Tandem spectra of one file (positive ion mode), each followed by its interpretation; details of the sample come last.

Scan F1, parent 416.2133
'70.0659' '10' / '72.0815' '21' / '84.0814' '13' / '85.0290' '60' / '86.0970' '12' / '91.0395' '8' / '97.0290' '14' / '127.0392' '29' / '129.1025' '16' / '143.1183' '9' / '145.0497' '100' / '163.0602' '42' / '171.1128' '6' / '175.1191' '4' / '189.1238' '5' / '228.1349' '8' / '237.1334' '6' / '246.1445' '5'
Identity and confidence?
Ion formula C16H34NO11+; adduct and structure open. (p = 1.00). Retention time: 3.0 min.
Peak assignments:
237.1334: C10H21O6+
163.0602: C6H11O5+
145.0497: C6H9O4+
127.0392: C6H7O3+
97.0290: C5H5O2+
91.0395: C3H7O3+
85.0290: C4H5O2+

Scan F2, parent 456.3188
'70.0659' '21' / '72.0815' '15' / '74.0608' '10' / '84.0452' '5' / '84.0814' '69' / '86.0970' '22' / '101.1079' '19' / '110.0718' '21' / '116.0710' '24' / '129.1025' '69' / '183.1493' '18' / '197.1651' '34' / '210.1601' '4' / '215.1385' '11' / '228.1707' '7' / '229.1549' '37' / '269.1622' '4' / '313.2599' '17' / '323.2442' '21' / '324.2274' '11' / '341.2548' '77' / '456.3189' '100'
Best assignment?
C22H42N5O5+; most likely C22H41N5O5 as [M+H]+. No structure assigned. (p = 0.96). Retention time: 3.1 min.
Possible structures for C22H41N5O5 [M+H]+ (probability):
CC(C)CC(NC(=O)C(NC(=O)C(N)CCCCN)C(C)C)C(=O)N1CCCC1C(=O)O (in silico) (7%)
CCC(C)C(NC(=O)C(NC(=O)C(N)CCCCN)C(C)C)C(=O)N1CCCC1C(=O)O (in silico) (6%)
not listed (87%)
Peak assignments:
456.3189: C22H42N5O5+ (precursor)
341.2548: C17H33N4O3+
324.2274: C17H30N3O3+
323.2442: C17H31N4O2+
313.2599: C16H33N4O2+
269.1622: C12H21N4O3+
229.1549: C11H21N2O3+
228.1707: C11H22N3O2+
215.1385: C10H19N2O3+
210.1601: C11H20N3O+
197.1651: C11H21N2O+
183.1493: C10H19N2O+
129.1025: C6H13N2O+
116.0710: C5H10NO2+
110.0718: C5H8N3+
101.1079: C5H13N2+
86.0970: C5H12N+
84.0814: C5H10N+
84.0452: C4H6NO+
74.0608: C3H8NO+
72.0815: C4H10N+
70.0659: C4H8N+

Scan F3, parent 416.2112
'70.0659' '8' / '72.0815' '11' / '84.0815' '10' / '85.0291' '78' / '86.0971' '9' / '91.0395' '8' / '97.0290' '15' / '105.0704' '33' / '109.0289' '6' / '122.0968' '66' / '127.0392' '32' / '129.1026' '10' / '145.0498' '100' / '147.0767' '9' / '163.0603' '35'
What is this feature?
Ion formula C16H34NO11+; adduct and structure open. (p = 0.90). Retention time: 3.0 min.
Peak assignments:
163.0603: C6H11O5+
145.0498: C6H9O4+
127.0392: C6H7O3+
109.0289: C6H5O2+
105.0704: C8H9+
97.0290: C5H5O2+
91.0395: C3H7O3+
85.0291: C4H5O2+

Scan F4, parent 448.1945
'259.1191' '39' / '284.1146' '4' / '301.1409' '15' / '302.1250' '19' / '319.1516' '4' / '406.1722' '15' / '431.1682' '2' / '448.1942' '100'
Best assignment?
C19H26N7O6+; most likely C19H25N7O6 as [M+H]+. No structure assigned. Likely class: Carboxylic acids and derivatives. (p = 0.97). Retention time: 3.3 min.
Possible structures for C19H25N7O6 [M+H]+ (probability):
NC1=NC2NCC(CNc3ccc(C(=O)NC(CCC(=O)O)C(=O)O)cc3)NC2C(=O)N1 (13%)
NC1(CNc2ccc(C(=O)NC(CCC(=O)O)C(=O)O)cc2)NC(=O)C2=C(NCCN2)N1 (3%)
not listed (84%)
Peak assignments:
448.1942: C19H26N7O6+ (precursor)
431.1682: C19H23N6O6+ (loss of NH3)
406.1722: C18H24N5O6+ (loss of CH2N2)
319.1516: C14H19N6O3+
302.1250: C14H16N5O3+

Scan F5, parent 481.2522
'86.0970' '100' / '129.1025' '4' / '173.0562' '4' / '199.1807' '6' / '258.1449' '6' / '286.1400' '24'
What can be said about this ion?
No confident match or formula. Retention time: 3.3 min.

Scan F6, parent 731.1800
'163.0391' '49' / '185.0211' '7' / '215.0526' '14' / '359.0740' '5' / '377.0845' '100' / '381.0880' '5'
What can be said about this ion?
Ion formula C32H36NaO18+; adduct and structure open. (p = 0.98). Retention time: 3.3 min.
Peak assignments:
377.0845: C16H18NaO9+
359.0740: C16H16NaO8+
215.0526: C7H12NaO6+
185.0211: C9H6NaO3+
163.0391: C9H7O3+

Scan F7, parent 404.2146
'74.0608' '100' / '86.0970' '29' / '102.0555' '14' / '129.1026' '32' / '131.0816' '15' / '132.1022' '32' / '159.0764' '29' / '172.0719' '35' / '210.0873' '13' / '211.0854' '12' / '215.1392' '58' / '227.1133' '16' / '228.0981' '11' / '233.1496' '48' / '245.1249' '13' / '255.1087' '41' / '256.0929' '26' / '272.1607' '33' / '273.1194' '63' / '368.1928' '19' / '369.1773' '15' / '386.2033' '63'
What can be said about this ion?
C16H30N5O7+; most likely C16H29N5O7 as [M+H]+. No structure assigned. Likely class: Polypeptides. (p = 1.00). Retention time: 2.9 min.
Peak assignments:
386.2033: C16H28N5O6+ (loss of H2O)
369.1773: C16H25N4O6+ (loss of H2O + NH3)
368.1928: C16H26N5O5+ (loss of 2 H2O)
273.1194: C10H17N4O5+
272.1607: C12H22N3O4+
256.0929: C10H14N3O5+
255.1087: C10H15N4O4+
245.1249: C9H17N4O4+
233.1496: C10H21N2O4+
228.0981: C9H14N3O4+
215.1392: C10H19N2O3+
211.0854: C11H9N5+•
210.0873: C9H12N3O3+
172.0719: C6H10N3O3+
159.0764: C6H11N2O3+
132.1022: C6H14NO2+
131.0816: C5H11N2O2+
129.1026: C6H13N2O+
102.0555: C4H8NO2+
86.0970: C5H12N+
74.0608: C3H8NO+

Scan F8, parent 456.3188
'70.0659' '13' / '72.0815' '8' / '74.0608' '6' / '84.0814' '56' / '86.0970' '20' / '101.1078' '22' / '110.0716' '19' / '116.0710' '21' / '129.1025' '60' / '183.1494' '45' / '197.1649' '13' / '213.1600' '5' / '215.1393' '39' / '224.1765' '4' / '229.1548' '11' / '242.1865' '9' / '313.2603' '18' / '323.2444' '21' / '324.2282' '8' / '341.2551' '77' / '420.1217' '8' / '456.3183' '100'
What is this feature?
C22H42N5O5+; most likely C22H41N5O5 as [M+H]+. No structure assigned. (p = 0.94). Retention time: 3.1 min.
Possible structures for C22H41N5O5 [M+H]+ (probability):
CC(C)CC(NC(=O)C(NC(=O)C(N)CCCCN)C(C)C)C(=O)N1CCCC1C(=O)O (in silico) (7%)
CCC(C)C(NC(=O)C(NC(=O)C(N)CCCCN)C(C)C)C(=O)N1CCCC1C(=O)O (in silico) (6%)
not listed (87%)
Peak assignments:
456.3183: C22H42N5O5+ (precursor)
341.2551: C17H33N4O3+
324.2282: C17H30N3O3+
323.2444: C17H31N4O2+
313.2603: C16H33N4O2+
242.1865: C12H24N3O2+
229.1548: C11H21N2O3+
224.1765: C12H22N3O+
215.1393: C10H19N2O3+
213.1600: C11H21N2O2+
197.1649: C11H21N2O+
183.1494: C10H19N2O+
129.1025: C6H13N2O+
116.0710: C5H10NO2+
110.0716: C5H8N3+
101.1078: C5H13N2+
86.0970: C5H12N+
84.0814: C5H10N+
74.0608: C3H8NO+
72.0815: C4H10N+
70.0659: C4H8N+

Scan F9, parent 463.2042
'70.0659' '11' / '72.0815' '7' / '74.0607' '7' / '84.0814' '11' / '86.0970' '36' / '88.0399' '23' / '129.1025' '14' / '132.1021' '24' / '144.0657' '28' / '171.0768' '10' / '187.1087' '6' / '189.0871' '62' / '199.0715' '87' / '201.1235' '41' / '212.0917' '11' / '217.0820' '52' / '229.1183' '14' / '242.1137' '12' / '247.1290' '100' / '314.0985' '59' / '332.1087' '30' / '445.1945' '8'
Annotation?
C18H31N4O10+; most likely C18H30N4O10 as [M+H]+. No structure assigned. (p = 1.00). Retention time: 3.2 min.
Peak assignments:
445.1945: C18H29N4O9+ (loss of H2O)
332.1087: C12H18N3O8+
314.0985: C12H16N3O7+
247.1290: C10H19N2O5+
242.1137: C10H16N3O4+
229.1183: C10H17N2O4+
217.0820: C8H13N2O5+
212.0917: C10H14NO4+
201.1235: C9H17N2O3+
199.0715: C8H11N2O4+
189.0871: C7H13N2O4+
187.1087: C8H15N2O3+
171.0768: C7H11N2O3+
144.0657: C6H10NO3+
132.1021: C6H14NO2+
129.1025: C6H13N2O+
88.0399: C3H6NO2+
86.0970: C5H12N+
84.0814: C5H10N+
74.0607: C3H8NO+
72.0815: C4H10N+
70.0659: C4H8N+

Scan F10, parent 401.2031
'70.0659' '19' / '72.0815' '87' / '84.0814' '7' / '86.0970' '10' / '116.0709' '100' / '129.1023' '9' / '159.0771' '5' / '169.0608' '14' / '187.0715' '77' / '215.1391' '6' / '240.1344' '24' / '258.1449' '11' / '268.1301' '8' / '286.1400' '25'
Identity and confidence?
C17H29N4O7+; most likely C17H28N4O7 as [M+H]+. No structure assigned. (p = 0.94). Retention time: 3.0 min.
Possible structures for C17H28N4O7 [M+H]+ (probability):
CC(C)C(NC(=O)CNC(=O)C(N)CCC(=O)O)C(=O)N1CCCC1C(=O)O (in silico) (16%)
not listed (84%)
Peak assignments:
286.1400: C12H20N3O5+
268.1301: C12H18N3O4+
258.1449: C11H20N3O4+
240.1344: C11H18N3O3+
215.1391: C10H19N2O3+
187.0715: C7H11N2O4+
169.0608: C7H9N2O3+
159.0771: C6H11N2O3+
129.1023: C6H13N2O+
116.0709: C5H10NO2+
86.0970: C5H12N+
84.0814: C5H10N+
72.0815: C4H10N+
70.0659: C4H8N+

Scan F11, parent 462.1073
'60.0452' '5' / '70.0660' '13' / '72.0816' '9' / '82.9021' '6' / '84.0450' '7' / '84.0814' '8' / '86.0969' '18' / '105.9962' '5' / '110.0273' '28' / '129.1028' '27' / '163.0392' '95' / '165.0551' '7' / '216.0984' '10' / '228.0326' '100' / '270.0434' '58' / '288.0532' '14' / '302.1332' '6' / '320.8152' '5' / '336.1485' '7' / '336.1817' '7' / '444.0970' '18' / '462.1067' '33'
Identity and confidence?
C18H24NO11S+; most likely C18H23NO11S as [M+H]+. No structure assigned. (p = 0.91). Retention time: 2.9 min.
Peak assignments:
462.1067: C18H24NO11S+ (precursor)
444.0970: C18H22NO10S+ (loss of H2O)
288.0532: C11H14NO6S+
270.0434: C11H12NO5S+
228.0326: C9H10NO4S+
165.0551: C9H9O3+
163.0392: C9H7O3+
110.0273: C2H8NO2S+
105.9962: C2H4NO2S+
86.0969: C5H12N+
84.0814: C5H10N+
84.0450: C4H6NO+
72.0816: C4H10N+
70.0660: C4H8N+
60.0452: C2H6NO+

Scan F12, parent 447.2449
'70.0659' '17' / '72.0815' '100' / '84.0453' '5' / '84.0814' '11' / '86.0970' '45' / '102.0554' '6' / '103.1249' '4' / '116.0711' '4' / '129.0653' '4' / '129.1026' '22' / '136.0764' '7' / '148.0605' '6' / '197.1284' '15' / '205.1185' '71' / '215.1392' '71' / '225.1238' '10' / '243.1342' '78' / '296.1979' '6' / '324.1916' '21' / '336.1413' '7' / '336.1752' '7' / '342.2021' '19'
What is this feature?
C19H35N4O8+; most likely C19H34N4O8 as [M+H]+. No structure assigned. (p = 0.99). Retention time: 2.9 min.
Peak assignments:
342.2021: C16H28N3O5+
336.1413: C12H22N3O8+
324.1916: C16H26N3O4+
296.1979: C15H26N3O3+
243.1342: C11H19N2O4+
225.1238: C11H17N2O3+
215.1392: C10H19N2O3+
205.1185: C8H17N2O4+
197.1284: C10H17N2O2+
148.0605: C5H10NO4+
136.0764: C8H10NO+
129.1026: C6H13N2O+
129.0653: C5H9N2O2+
116.0711: C5H10NO2+
102.0554: C4H8NO2+
86.0970: C5H12N+
84.0814: C5H10N+
84.0453: C4H6NO+
72.0815: C4H10N+
70.0659: C4H8N+

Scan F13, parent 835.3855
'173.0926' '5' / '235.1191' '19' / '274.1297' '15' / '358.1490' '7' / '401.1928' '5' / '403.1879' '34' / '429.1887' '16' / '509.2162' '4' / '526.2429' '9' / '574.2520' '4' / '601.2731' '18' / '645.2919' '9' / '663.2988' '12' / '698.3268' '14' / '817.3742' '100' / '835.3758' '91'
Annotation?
No annotation. Retention time: 3.3 min.

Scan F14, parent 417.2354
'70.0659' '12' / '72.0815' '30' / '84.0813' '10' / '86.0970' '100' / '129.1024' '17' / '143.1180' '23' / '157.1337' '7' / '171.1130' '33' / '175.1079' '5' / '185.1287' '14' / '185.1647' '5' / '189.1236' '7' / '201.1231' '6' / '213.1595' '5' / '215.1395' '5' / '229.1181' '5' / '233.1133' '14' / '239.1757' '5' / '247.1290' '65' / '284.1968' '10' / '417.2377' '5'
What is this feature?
C18H33N4O7+; most likely C18H32N4O7 as [M+H]+. No structure assigned. Likely class: Polypeptides. (p = 0.95). Retention time: 3.2 min.
Peak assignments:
417.2377: C18H33N4O7+ (precursor)
284.1968: C14H26N3O3+
247.1290: C10H19N2O5+
239.1757: C13H23N2O2+
233.1133: C9H17N2O5+
229.1181: C10H17N2O4+
215.1395: C10H19N2O3+
213.1595: C11H21N2O2+
201.1231: C9H17N2O3+
189.1236: C8H17N2O3+
185.1647: C10H21N2O+
185.1287: C9H17N2O2+
175.1079: C7H15N2O3+
171.1130: C8H15N2O2+
157.1337: C8H17N2O+
143.1180: C7H15N2O+
129.1024: C6H13N2O+
86.0970: C5H12N+
84.0813: C5H10N+
72.0815: C4H10N+
70.0659: C4H8N+

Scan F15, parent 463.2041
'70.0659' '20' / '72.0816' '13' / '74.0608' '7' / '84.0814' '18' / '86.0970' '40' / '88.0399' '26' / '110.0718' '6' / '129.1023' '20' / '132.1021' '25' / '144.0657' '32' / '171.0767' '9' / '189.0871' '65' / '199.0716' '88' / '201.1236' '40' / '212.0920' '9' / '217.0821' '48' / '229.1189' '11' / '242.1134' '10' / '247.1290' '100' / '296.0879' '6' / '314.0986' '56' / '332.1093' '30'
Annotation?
C18H31N4O10+; most likely C18H30N4O10 as [M+H]+. No structure assigned. (p = 1.00). Retention time: 3.1 min.
Peak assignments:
332.1093: C12H18N3O8+
314.0986: C12H16N3O7+
247.1290: C10H19N2O5+
242.1134: C10H16N3O4+
229.1189: C10H17N2O4+
217.0821: C8H13N2O5+
212.0920: C10H14NO4+
201.1236: C9H17N2O3+
199.0716: C8H11N2O4+
189.0871: C7H13N2O4+
171.0767: C7H11N2O3+
144.0657: C6H10NO3+
132.1021: C6H14NO2+
129.1023: C6H13N2O+
110.0718: C5H8N3+
88.0399: C3H6NO2+
86.0970: C5H12N+
84.0814: C5H10N+
74.0608: C3H8NO+
72.0816: C4H10N+
70.0659: C4H8N+

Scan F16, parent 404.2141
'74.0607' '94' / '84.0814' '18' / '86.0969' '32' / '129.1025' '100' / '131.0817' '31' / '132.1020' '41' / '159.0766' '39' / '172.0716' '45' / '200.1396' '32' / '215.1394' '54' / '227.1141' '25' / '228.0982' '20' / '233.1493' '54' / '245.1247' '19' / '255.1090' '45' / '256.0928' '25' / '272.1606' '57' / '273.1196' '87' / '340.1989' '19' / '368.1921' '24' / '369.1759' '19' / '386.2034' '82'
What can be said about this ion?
C16H30N5O7+; most likely C16H29N5O7 as [M+H]+. No structure assigned. Likely class: Polypeptides. (p = 1.00). Retention time: 2.9 min.
Peak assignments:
386.2034: C16H28N5O6+ (loss of H2O)
369.1759: C16H25N4O6+ (loss of H2O + NH3)
368.1921: C16H26N5O5+ (loss of 2 H2O)
340.1989: C15H26N5O4+ (loss of CH2O2 + H2O)
273.1196: C10H17N4O5+
272.1606: C12H22N3O4+
256.0928: C10H14N3O5+
255.1090: C10H15N4O4+
245.1247: C9H17N4O4+
233.1493: C10H21N2O4+
228.0982: C9H14N3O4+
227.1141: C9H15N4O3+
215.1394: C10H19N2O3+
200.1396: C9H18N3O2+
172.0716: C6H10N3O3+
159.0766: C6H11N2O3+
132.1020: C6H14NO2+
131.0817: C5H11N2O2+
129.1025: C6H13N2O+
86.0969: C5H12N+
84.0814: C5H10N+
74.0607: C3H8NO+

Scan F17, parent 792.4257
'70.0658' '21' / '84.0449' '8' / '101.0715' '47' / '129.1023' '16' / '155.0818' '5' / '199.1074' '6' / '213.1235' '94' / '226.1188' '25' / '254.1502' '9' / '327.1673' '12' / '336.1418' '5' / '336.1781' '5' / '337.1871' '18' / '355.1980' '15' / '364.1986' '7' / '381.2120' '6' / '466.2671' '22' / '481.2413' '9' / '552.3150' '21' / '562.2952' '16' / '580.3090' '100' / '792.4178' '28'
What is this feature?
C36H58N9O11+; most likely C36H57N9O11 as [M+H]+. No structure assigned. (p = 0.93). Retention time: 3.3 min.
Peak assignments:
792.4178: C36H58N9O11+ (precursor)
580.3090: C26H42N7O8+
562.2952: C21H40N9O9+
381.2120: C17H33O9+
254.1502: C12H20N3O3+
226.1188: C10H16N3O3+
213.1235: C10H17N2O3+
199.1074: C9H15N2O3+
155.0818: C7H11N2O2+
129.1023: C6H13N2O+
101.0715: C4H9N2O+
84.0449: C4H6NO+
70.0658: C4H8N+

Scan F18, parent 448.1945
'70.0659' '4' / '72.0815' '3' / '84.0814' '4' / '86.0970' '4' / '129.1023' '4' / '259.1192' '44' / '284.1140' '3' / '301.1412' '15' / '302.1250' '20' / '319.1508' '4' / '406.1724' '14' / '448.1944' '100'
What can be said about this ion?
C19H26N7O6+; most likely C19H25N7O6 as [M+H]+. No structure assigned. (p = 0.96). Retention time: 3.2 min.
Possible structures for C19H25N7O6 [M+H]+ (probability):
NC1=NC2NCC(CNc3ccc(C(=O)NC(CCC(=O)O)C(=O)O)cc3)NC2C(=O)N1 (12%)
NC1(CNc2ccc(C(=O)NC(CCC(=O)O)C(=O)O)cc2)NC(=O)C2=C(NCCN2)N1 (3%)
not listed (85%)
Peak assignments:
448.1944: C19H26N7O6+ (precursor)
406.1724: C18H24N5O6+ (loss of CH2N2)
319.1508: C14H19N6O3+
302.1250: C14H16N5O3+
259.1192: C13H15N4O2+
129.1023: C6H13N2O+
86.0970: C5H12N+
84.0814: C5H10N+
72.0815: C4H10N+
70.0659: C4H8N+

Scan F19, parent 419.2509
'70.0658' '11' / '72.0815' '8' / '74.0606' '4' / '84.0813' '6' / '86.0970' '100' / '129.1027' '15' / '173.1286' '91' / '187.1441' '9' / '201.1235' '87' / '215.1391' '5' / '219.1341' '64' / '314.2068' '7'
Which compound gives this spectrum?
C18H35N4O7+; most likely C18H34N4O7 as [M+H]+. No structure assigned. (p = 0.97). Retention time: 2.9 min.
Peak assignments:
314.2068: C15H28N3O4+
219.1341: C9H19N2O4+
215.1391: C10H19N2O3+
201.1235: C9H17N2O3+
187.1441: C9H19N2O2+
173.1286: C8H17N2O2+
129.1027: C6H13N2O+
86.0970: C5H12N+
84.0813: C5H10N+
74.0606: C3H8NO+
72.0815: C4H10N+
70.0658: C4H8N+

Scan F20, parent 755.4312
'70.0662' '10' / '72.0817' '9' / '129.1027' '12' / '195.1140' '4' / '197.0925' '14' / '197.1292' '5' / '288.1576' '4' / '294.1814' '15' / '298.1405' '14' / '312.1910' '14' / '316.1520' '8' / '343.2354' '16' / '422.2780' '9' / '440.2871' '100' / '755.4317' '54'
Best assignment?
No annotation. Retention time: 3.2 min.

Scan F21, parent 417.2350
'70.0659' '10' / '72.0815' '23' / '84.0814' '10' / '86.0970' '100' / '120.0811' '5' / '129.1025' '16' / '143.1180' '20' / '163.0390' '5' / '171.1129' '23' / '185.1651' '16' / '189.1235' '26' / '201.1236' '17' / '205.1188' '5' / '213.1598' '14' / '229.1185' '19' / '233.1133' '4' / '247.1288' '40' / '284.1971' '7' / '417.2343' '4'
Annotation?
C18H33N4O7+; most likely C18H32N4O7 as [M+H]+. No structure assigned. Likely class: Polypeptides. (p = 0.93). Retention time: 3.2 min.
Peak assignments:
417.2343: C18H33N4O7+ (precursor)
284.1971: C14H26N3O3+
247.1288: C10H19N2O5+
233.1133: C9H17N2O5+
229.1185: C10H17N2O4+
213.1598: C11H21N2O2+
205.1188: C8H17N2O4+
201.1236: C9H17N2O3+
189.1235: C8H17N2O3+
185.1651: C10H21N2O+
171.1129: C8H15N2O2+
163.0390: C9H7O3+
143.1180: C7H15N2O+
129.1025: C6H13N2O+
120.0811: C8H10N+
86.0970: C5H12N+
84.0814: C5H10N+
72.0815: C4H10N+
70.0659: C4H8N+

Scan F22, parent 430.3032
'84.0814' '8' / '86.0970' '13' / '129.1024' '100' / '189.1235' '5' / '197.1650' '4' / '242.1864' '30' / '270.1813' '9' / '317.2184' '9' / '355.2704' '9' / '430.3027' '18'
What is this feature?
C20H40N5O5+; most likely C20H39N5O5 as [M+H]+. No structure assigned. (p = 1.00). Retention time: 3.2 min.
Peak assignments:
430.3027: C20H40N5O5+ (precursor)
355.2704: C18H35N4O3+ (loss of C2H5NO2)
317.2184: C14H29N4O4+
270.1813: C13H24N3O3+
242.1864: C12H24N3O2+
197.1650: C11H21N2O+
189.1235: C8H17N2O3+
129.1024: C6H13N2O+
86.0970: C5H12N+
84.0814: C5H10N+

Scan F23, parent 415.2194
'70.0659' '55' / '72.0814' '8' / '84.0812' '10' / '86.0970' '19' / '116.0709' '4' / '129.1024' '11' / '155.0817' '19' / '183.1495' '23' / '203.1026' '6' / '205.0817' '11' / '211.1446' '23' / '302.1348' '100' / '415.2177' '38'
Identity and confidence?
C18H31N4O7+; most likely C18H30N4O7 as [M+H]+. No structure assigned. Likely class: Polypeptides. (p = 0.98). Retention time: 2.9 min.
Peak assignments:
415.2177: C18H31N4O7+ (precursor)
302.1348: C12H20N3O6+
211.1446: C11H19N2O2+
205.0817: C7H13N2O5+
203.1026: C8H15N2O4+
183.1495: C10H19N2O+
155.0817: C7H11N2O2+
129.1024: C6H13N2O+
116.0709: C5H10NO2+
86.0970: C5H12N+
84.0812: C5H10N+
72.0814: C4H10N+
70.0659: C4H8N+

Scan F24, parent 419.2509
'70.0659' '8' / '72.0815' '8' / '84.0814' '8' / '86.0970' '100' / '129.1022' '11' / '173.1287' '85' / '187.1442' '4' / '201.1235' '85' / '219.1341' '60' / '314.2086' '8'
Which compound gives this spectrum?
C18H35N4O7+; most likely C18H34N4O7 as [M+H]+. No structure assigned. (p = 0.98). Retention time: 2.9 min.
Peak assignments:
314.2086: C15H28N3O4+
219.1341: C9H19N2O4+
201.1235: C9H17N2O3+
187.1442: C9H19N2O2+
173.1287: C8H17N2O2+
129.1022: C6H13N2O+
86.0970: C5H12N+
84.0814: C5H10N+
72.0815: C4H10N+
70.0659: C4H8N+

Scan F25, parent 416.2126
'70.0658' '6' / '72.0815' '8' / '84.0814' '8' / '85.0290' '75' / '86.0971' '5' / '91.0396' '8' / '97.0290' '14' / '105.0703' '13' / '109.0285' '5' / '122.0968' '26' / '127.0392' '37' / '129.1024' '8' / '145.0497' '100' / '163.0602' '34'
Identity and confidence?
Ion formula C16H34NO11+; adduct and structure open. (p = 0.90). Retention time: 3.0 min.
Peak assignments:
163.0602: C6H11O5+
145.0497: C6H9O4+
127.0392: C6H7O3+
109.0285: C6H5O2+
105.0703: C8H9+
97.0290: C5H5O2+
91.0396: C3H7O3+
85.0290: C4H5O2+

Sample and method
Species named by the depositors: Viridiplantae
Mass spectrometer: Orbitrap Fusion
This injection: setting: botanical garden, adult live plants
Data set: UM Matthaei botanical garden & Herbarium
Tags: Plant peptides
